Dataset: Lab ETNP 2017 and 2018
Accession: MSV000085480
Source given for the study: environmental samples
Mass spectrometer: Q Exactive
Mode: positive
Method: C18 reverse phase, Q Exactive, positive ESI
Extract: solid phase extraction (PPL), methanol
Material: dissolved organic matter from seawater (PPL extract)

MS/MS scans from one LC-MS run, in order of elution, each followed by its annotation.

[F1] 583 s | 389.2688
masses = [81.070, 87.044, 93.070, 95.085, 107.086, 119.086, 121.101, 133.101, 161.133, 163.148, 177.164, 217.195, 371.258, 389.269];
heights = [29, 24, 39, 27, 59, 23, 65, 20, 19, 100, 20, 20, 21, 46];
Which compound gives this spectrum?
Assigned ions: 163.148 C12H19+, 107.086 C8H11+, 93.070 C7H9+. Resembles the [M+H]+ spectrum of Bufalin (CC12CCC(O)CC1CCC1C2CCC2(C)C(c3ccc(=O)oc3)CCC12O, m/z 387.2530); the precursor differs by +H2. So [M+H]+ of C24H36O4. Treat the relationship as a lead only.

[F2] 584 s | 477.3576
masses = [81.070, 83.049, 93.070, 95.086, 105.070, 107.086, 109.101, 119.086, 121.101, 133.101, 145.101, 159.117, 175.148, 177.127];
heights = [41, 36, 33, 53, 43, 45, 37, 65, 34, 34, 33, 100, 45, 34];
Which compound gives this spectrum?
Fragments: 119.086 C9H11+, 107.086 C8H11+, 95.086 C7H11+. The ion is C29H49O5+.

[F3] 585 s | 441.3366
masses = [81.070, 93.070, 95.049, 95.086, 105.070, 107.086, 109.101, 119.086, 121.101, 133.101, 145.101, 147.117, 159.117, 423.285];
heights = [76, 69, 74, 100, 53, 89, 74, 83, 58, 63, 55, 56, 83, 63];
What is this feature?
Main product ions: 119.086 C9H11+, 109.101 C8H13+, 107.086 C8H11+, 95.086 C7H11+, 95.049 C6H7O+, 81.070 C6H9+. The ion is C29H45O3+.

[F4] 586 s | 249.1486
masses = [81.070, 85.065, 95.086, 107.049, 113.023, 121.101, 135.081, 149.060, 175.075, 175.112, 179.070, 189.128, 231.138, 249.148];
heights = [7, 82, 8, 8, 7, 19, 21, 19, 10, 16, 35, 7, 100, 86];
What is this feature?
Main product ions: 231.138 C15H19O2+, 179.070 C10H11O3+, 175.112 C12H15O+, 149.060 C9H9O2+, 135.081 C9H11O+, 85.065 C5H9O+. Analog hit: 9a-hydroxy-3,4a,5-trimethyl-5,6,7,8,8a,9-hexahydro-4H-benzo[f][1]benzofuran-2-one | CC1=C2CC3(C)C(C)CCCC3CC2(O)OC1=O | [M+H-H2O]+ | delta +15.9949 | +O. That gives C15H21O3+. Treat the relationship as a lead only.

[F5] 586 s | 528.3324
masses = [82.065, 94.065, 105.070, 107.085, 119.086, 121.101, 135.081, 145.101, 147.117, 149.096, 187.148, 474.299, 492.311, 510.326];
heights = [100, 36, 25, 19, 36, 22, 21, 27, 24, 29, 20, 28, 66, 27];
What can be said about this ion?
Fragments: 492.311 C31H42NO4+, 119.086 C9H11+, 94.065 C6H8N+, 82.065 C5H8N+. The ion is C31H46NO6+.

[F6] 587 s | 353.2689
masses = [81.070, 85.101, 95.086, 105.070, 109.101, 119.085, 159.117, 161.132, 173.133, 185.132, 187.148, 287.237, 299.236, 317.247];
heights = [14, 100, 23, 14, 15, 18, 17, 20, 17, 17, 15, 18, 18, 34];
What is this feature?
Assigned ions: 317.247 C21H33O2+, 287.237 C20H31O+, 161.132 C12H17+, 119.085 C9H11+, 95.086 C7H11+, 85.101 C6H13+. Ion C21H37O4+, likely [M+H]+ of C21H36O4; structure open.

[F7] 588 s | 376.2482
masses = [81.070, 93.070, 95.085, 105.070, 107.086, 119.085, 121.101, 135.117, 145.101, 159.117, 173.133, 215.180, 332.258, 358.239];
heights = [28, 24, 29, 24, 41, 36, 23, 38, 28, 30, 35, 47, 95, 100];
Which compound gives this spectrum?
Assigned ions: 358.239 C22H32NO3+, 332.258 C21H34NO2+, 215.180 C16H23+. The ion is C22H34NO4+.

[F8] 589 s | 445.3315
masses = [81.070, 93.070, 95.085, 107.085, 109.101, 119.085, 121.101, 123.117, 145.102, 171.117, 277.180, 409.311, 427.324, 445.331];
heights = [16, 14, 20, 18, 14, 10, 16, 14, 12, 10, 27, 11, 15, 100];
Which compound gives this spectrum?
The ion is C28H45O4+.

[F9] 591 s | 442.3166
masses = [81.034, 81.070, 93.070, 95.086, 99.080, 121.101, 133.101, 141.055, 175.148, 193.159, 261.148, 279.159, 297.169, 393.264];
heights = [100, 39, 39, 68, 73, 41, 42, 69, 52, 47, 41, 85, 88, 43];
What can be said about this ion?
Main product ions: 297.169 C16H25O5+, 81.034 C5H5O+. Ion C24H44NO6+, likely [M+NH4]+ of C24H40O6; structure open.

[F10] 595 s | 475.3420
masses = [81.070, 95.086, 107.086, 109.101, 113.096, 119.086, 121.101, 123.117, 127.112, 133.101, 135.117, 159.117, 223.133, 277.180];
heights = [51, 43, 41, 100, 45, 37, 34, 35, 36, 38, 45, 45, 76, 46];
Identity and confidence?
Fragment formulas: 223.133 C13H19O3+, 109.101 C8H13+, 81.070 C6H9+. The ion is C29H47O5+.

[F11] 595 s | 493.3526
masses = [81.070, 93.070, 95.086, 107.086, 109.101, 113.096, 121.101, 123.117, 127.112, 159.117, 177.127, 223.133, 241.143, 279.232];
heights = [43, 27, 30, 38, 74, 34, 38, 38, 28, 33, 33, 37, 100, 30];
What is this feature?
Main product ions: 241.143 C13H21O4+, 109.101 C8H13+, 81.070 C6H9+. The ion is C29H49O6+.

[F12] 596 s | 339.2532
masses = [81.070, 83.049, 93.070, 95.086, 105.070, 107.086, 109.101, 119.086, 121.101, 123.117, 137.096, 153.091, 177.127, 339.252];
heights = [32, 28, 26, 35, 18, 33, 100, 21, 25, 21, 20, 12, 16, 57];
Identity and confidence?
Main product ions: 109.101 C8H13+, 95.086 C7H11+. Best formula C20H34O4 as [M+H]+; not identified further.
